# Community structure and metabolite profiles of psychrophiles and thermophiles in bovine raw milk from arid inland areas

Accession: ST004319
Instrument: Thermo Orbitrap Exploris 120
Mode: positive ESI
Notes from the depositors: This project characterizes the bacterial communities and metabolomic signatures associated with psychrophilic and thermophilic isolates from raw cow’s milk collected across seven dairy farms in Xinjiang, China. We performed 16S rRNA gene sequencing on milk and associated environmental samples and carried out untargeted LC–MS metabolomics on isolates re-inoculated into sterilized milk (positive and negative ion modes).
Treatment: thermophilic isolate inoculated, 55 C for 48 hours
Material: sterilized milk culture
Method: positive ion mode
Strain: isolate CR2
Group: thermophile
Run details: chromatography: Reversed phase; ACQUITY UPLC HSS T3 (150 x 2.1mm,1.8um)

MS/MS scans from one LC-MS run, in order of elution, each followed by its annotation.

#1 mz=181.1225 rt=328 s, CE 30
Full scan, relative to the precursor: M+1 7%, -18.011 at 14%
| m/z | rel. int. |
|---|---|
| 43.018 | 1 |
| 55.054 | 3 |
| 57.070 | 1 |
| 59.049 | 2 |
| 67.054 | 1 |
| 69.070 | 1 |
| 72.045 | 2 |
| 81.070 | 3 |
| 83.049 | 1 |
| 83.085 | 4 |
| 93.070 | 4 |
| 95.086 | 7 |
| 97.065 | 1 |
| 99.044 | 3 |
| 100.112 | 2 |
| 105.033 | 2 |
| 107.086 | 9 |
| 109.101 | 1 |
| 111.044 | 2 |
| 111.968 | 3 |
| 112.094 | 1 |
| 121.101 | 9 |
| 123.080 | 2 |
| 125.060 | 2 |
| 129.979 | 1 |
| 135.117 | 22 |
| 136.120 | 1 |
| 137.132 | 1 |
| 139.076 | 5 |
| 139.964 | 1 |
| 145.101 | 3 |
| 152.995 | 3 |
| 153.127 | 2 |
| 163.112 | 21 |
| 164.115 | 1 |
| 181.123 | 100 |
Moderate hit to Dihydroactinidiolide, CC1(C)CCCC2(C)OC(=O)C=C12; C11H16O2 as [M+H]+. The formula is firmer than the structure. Class: Organoheterocyclic compounds / Benzofurans.
Annotated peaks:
43.018 C2H3O+ loss of C9H14O
55.054 C4H7+ loss of C7H10O2
57.070 C4H9+ loss of C7H8O2
59.049 C3H7O+ loss of C8H10O
67.054 C5H7+ loss of C6H10O2
69.070 C5H9+ loss of C6H8O2
81.070 C6H9+ loss of C5H8O2
83.085 C6H11+ loss of C5H6O2
93.070 C7H9+ loss of C4H8O2
95.086 C7H11+ loss of C4H6O2
97.065 C6H9O+ loss of C5H8O
107.086 C8H11+ loss of C3H6O2
109.101 C8H13+ loss of C3H4O2
111.044 C6H7O2+ loss of C5H10
121.101 C9H13+ loss of C2H4O2
123.080 C8H11O+ loss of C3H6O
125.060 C7H9O2+ loss of C4H8
135.117 C10H15+ loss of CH2O2
137.132 C10H17+ loss of CO2
139.076 C8H11O2+ loss of C3H6
145.101 C11H13+ loss of 2 H2O
153.127 C10H17O+ loss of CO
163.112 C11H15O+ loss of H2O
181.123 C11H17O2+ (precursor)

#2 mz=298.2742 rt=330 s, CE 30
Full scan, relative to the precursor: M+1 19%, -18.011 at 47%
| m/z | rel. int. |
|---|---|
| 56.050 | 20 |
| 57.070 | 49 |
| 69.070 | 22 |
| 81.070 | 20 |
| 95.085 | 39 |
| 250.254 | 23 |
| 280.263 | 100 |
Ion formula C18H36NO2+; adduct and structure open.
Annotated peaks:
56.050 C3H6N+
57.070 C4H9+
69.070 C5H9+
81.070 C6H9+
95.085 C7H11+
280.263 C18H34NO+ loss of H2O
Candidates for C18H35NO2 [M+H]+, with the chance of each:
3-dehydrosphingosine, CCCCCCCCCCCCCC=CC(=O)C(N)CO 6%
Cassine, CC(=O)CCCCCCCCCCC1CCC(O)C(C)N1 6%
other 88%

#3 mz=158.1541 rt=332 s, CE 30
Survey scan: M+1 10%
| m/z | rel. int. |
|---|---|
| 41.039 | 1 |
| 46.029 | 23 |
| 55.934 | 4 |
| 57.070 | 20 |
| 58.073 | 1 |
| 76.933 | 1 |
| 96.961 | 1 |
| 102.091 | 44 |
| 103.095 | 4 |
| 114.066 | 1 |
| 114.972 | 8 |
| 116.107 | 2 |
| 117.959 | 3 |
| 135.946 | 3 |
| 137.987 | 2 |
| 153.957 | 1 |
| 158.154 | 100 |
Likely formula C9H19NO ([M+H]+, ion C9H20NO+).
Annotated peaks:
46.029 CH4NO+ loss of C8H16
57.070 C4H9+ loss of C5H11NO
102.091 C5H12NO+ loss of C4H8
158.154 C9H20NO+ (precursor)

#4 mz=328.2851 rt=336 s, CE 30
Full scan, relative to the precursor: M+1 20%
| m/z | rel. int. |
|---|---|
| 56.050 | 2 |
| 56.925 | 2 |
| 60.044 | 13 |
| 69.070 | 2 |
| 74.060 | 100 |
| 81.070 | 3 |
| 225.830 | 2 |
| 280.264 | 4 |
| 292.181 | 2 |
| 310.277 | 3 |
Ion formula C19H38NO3+; adduct and structure open.
Annotated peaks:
60.044 C2H6NO+
74.060 C3H8NO+

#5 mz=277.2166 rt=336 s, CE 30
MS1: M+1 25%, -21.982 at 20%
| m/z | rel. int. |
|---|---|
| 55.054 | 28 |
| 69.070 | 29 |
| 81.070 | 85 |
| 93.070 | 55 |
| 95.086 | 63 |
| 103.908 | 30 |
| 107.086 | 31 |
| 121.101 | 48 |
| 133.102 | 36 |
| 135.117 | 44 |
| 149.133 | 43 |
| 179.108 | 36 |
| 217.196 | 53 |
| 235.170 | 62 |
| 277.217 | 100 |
Ion formula C18H29O2+; adduct and structure open. Likely class: Fatty Acyls.
Annotated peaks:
55.054 C4H7+
69.070 C5H9+
81.070 C6H9+ loss of C12H20O2
93.070 C7H9+ loss of C11H20O2
95.086 C7H11+ loss of C11H18O2
107.086 C8H11+ loss of C10H18O2
121.101 C9H13+ loss of C9H16O2
133.102 C10H13+ loss of C8H16O2
135.117 C10H15+ loss of C8H14O2
149.133 C11H17+ loss of C7H12O2
217.196 C16H25+ loss of C2H4O2
235.170 C15H23O2+ loss of C3H6
277.217 C18H29O2+ (precursor)

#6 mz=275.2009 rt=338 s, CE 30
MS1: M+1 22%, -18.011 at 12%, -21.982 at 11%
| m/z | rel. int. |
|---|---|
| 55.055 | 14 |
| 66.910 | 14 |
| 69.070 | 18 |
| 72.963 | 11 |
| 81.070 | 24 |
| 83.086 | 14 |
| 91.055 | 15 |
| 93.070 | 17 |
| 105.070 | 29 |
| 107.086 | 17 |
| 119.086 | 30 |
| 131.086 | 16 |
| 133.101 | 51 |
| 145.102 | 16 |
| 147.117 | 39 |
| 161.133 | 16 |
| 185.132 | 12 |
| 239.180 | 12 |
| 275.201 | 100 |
Ion formula C18H27O2+; adduct and structure open. Likely class: Fatty Acyls.
Annotated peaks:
55.055 C4H7+
69.070 C5H9+
81.070 C6H9+ loss of C12H18O2
83.086 C6H11+ loss of C12H16O2
91.055 C7H7+ loss of C11H20O2
93.070 C7H9+ loss of C11H18O2
105.070 C8H9+ loss of C10H18O2
107.086 C8H11+ loss of C10H16O2
119.086 C9H11+ loss of C9H16O2
131.086 C10H11+ loss of C8H16O2
133.101 C10H13+ loss of C8H14O2
145.102 C11H13+ loss of C7H14O2
147.117 C11H15+ loss of C7H12O2
161.133 C12H17+ loss of C6H10O2
185.132 C14H17+ loss of C4H10O2
239.180 C18H23+ loss of 2 H2O
275.201 C18H27O2+ (precursor)

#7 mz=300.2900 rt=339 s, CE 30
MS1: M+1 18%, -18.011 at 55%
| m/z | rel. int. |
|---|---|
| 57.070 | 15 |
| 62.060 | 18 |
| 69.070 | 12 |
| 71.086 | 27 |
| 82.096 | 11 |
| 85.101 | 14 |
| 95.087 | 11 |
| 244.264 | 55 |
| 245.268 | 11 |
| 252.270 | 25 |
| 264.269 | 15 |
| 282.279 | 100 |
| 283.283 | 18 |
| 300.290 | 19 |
Likely formula C18H37NO2 ([M+H]+, ion C18H38NO2+).
Annotated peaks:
57.070 C4H9+
62.060 C2H8NO+
69.070 C5H9+
71.086 C5H11+
85.101 C6H13+
95.087 C7H11+
244.264 C15H34NO+ loss of C3H4O
264.269 C18H34N+ loss of 2 H2O
282.279 C18H36NO+ loss of H2O
300.290 C18H38NO2+ (precursor)

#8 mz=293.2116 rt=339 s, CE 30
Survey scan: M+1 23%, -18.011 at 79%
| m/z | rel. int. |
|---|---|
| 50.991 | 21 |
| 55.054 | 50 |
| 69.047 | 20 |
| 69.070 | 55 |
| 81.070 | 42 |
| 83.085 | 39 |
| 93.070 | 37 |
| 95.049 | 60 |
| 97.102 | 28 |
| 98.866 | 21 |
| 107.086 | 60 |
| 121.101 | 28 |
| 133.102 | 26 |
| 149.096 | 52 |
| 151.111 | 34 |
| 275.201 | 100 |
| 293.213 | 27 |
Ion formula C18H29O3+; adduct and structure open.
Annotated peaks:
55.054 C4H7+
69.070 C5H9+
81.070 C6H9+
83.085 C6H11+
93.070 C7H9+
95.049 C6H7O+ loss of C12H22O2
97.102 C7H13+ loss of C11H16O3
107.086 C8H11+ loss of C10H18O3
121.101 C9H13+ loss of C9H16O3
133.102 C10H13+ loss of C8H16O3
149.096 C10H13O+ loss of C8H16O2
151.111 C10H15O+ loss of C8H14O2
275.201 C18H27O2+ loss of H2O
293.213 C18H29O3+ (precursor)

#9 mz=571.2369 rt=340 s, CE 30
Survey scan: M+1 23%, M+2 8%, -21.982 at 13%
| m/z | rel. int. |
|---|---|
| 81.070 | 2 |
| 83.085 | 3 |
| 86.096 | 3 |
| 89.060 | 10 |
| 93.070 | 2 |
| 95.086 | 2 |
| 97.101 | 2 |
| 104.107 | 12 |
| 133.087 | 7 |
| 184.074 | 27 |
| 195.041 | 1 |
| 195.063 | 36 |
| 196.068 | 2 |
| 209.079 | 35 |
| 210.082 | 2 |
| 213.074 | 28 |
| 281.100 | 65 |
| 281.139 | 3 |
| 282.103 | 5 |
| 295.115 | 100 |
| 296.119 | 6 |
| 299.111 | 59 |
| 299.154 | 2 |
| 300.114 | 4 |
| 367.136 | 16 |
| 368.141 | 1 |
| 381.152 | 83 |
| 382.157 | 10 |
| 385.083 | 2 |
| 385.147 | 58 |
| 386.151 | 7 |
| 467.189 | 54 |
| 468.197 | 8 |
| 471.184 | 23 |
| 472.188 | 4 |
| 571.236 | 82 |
Likely formula C25H40O13 ([M+Na]+, ion C25H40NaO13+). Likely class: Carboxylic acids and derivatives.
Annotated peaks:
89.060 C4H9O2+
133.087 C6H13O3+
184.074 C9H12O4+•
195.063 C8H12NaO4+
209.079 C9H14NaO4+
213.074 C8H14NaO5+
281.100 C12H18NaO6+
295.115 C13H20NaO6+
299.111 C12H20NaO7+
367.136 C16H24NaO8+
381.152 C17H26NaO8+ loss of C8H14O5
385.147 C16H26NaO9+ loss of C9H14O4
467.189 C21H32NaO10+ loss of C4H8O3
471.184 C20H32NaO11+ loss of C5H8O2
571.236 C25H40NaO13+ (precursor)
Candidates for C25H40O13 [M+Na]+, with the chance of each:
COC(=O)CC(C)OC(=O)CC(C)OC(=O)CC(C)OC(=O)CC(C)OC(=O)CC(C)OC(=O)CC(C)O (in silico) 18%
CCC(O)C(=O)OC(CC)C(=O)OC(CC)C(=O)OC(CC)C(=O)OC(CC)C(=O)OC(CC)C(=O)OC 4%
other 78%

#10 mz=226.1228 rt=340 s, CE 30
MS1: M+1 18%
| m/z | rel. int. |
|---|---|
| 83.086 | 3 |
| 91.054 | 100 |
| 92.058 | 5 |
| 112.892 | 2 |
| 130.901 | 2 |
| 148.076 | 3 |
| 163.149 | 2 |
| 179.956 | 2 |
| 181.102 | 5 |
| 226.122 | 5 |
Ion formula C15H16NO+; adduct and structure open.
Annotated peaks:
91.054 C7H7+ loss of C8H9NO
181.102 C14H13+ loss of CH3NO
226.122 C15H16NO+ (precursor)

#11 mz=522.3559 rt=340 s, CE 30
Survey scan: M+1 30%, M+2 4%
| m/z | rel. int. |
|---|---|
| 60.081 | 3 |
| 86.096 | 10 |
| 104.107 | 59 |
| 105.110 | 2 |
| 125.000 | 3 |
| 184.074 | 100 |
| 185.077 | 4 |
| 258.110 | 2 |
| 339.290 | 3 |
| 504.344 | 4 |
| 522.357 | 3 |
Lipid: LPC 18:1 (C26H52NO7P, [M+H]+). Double-bond position and branching are not determined.
Annotated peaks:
86.096 C5H12N+
104.107 C5H14NO+
184.074 C5H15NO4P+
504.344 C26H51NO6P+ loss of H2O
522.357 C26H53NO7P+ (precursor)

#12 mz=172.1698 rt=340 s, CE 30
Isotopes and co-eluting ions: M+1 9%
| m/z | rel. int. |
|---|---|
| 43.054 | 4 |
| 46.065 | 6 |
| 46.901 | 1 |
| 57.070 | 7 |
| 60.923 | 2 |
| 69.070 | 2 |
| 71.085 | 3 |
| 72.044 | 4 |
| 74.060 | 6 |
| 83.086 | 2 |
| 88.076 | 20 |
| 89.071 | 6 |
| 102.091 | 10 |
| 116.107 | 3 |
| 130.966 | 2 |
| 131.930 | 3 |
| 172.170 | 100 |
Likely formula C10H21NO ([M+H]+, ion C10H22NO+).
Annotated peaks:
43.054 C3H7+ loss of C7H15NO
46.065 C2H8N+ loss of C8H14O
57.070 C4H9+ loss of C6H13NO
69.070 C5H9+ loss of C5H13NO
71.085 C5H11+ loss of C5H11NO
72.044 C3H6NO+ loss of C7H16
74.060 C3H8NO+ loss of C7H14
83.086 C6H11+ loss of C4H11NO
88.076 C4H10NO+ loss of C6H12
102.091 C5H12NO+ loss of C5H10
116.107 C6H14NO+ loss of C4H8
172.170 C10H22NO+ (precursor)
Candidates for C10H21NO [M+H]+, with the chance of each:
Decanamide, CCCCCCCCCC(N)=O 35%
other 65%

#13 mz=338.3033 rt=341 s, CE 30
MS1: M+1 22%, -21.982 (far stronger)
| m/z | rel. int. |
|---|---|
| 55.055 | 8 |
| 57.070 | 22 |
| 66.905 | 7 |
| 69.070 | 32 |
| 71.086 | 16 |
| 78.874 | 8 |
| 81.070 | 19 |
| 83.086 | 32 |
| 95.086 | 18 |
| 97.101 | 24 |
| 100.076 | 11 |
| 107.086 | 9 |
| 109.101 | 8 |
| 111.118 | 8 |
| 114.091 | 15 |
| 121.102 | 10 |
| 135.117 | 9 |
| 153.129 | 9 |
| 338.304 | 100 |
Ion formula C19H41NNaO2+; adduct and structure open. This ion alone may not settle the call.
Annotated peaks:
55.055 C4H7+
57.070 C4H9+
69.070 C5H9+
71.086 C5H11+
81.070 C6H9+
83.086 C6H11+
95.086 C7H11+
97.101 C7H13+
100.076 C5H10NO+
107.086 C8H11+
109.101 C8H13+
111.118 C8H15+
114.091 C6H12NO+
121.102 C9H13+
135.117 C10H15+
338.304 C19H41NNaO2+ (precursor)

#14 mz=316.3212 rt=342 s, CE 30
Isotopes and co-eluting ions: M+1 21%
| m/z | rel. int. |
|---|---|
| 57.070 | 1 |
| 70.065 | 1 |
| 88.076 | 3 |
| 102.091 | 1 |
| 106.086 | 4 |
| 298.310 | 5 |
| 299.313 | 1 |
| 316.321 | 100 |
Ion formula C19H42NO2+; adduct and structure open.
Annotated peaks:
57.070 C4H9+
298.310 C19H40NO+ loss of H2O
316.321 C19H42NO2+ (precursor)

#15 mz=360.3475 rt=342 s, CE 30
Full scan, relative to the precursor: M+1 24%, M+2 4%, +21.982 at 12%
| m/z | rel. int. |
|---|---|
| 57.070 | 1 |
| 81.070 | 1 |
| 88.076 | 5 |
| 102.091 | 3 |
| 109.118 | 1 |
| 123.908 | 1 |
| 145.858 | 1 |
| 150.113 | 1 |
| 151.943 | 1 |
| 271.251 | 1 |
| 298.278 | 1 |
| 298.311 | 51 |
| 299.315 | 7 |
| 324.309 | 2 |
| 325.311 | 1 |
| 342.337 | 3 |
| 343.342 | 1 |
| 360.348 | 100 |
Likely formula C21H45NO3 ([M+H]+, ion C21H46NO3+).
Annotated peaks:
88.076 C4H10NO+
102.091 C5H12NO+
298.311 C19H40NO+ loss of C2H6O2
342.337 C21H44NO2+ loss of H2O
360.348 C21H46NO3+ (precursor)
Candidates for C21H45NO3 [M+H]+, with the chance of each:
CCCCCCCCCCCCCCCN(CCO)CCOCCO (in silico) 21%
other 79%

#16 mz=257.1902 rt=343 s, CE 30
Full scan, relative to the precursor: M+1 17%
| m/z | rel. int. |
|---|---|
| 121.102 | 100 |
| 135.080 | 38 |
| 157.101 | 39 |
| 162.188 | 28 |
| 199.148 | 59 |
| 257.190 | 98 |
Ion formula C18H25O+; adduct and structure open.
Annotated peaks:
121.102 C9H13+ loss of C9H12O
135.080 C9H11O+ loss of C9H14
157.101 C12H13+ loss of C6H12O
199.148 C15H19+ loss of C3H6O
257.190 C18H25O+ (precursor)

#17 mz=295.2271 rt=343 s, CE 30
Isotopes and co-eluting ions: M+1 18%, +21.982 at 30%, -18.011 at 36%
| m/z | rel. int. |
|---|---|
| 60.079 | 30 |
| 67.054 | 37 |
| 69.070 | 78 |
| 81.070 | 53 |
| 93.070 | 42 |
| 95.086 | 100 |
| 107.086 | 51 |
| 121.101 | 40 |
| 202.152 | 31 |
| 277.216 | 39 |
Likely formula C18H30O3 ([M+H]+, ion C18H31O3+).
Annotated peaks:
67.054 C5H7+
69.070 C5H9+
81.070 C6H9+
93.070 C7H9+
95.086 C7H11+
107.086 C8H11+ loss of C10H20O3
121.101 C9H13+ loss of C9H18O3
277.216 C18H29O2+ loss of H2O

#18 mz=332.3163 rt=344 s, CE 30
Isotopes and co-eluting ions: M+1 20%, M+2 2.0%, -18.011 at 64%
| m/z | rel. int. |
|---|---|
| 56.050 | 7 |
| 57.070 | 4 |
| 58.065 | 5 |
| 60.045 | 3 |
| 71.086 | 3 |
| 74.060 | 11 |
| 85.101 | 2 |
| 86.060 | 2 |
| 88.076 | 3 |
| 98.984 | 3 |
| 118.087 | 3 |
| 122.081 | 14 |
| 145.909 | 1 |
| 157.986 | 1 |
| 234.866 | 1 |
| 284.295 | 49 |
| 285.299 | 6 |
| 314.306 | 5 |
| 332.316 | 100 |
Ion formula C19H42NO3+; adduct and structure open. Likely class: Organonitrogen compounds.
Annotated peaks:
56.050 C3H6N+
57.070 C4H9+
58.065 C3H8N+
60.045 C2H6NO+
71.086 C5H11+
74.060 C3H8NO+
85.101 C6H13+
86.060 C4H8NO+
88.076 C4H10NO+
118.087 C5H12NO2+
122.081 C4H12NO3+
284.295 C18H38NO+ loss of CH4O2
314.306 C19H40NO2+ loss of H2O
332.316 C19H42NO3+ (precursor)
Candidates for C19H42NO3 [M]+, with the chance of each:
CCCCCCCCCCCCCCC[N+](O)(CCO)CCO (in silico) 14%
other 86%
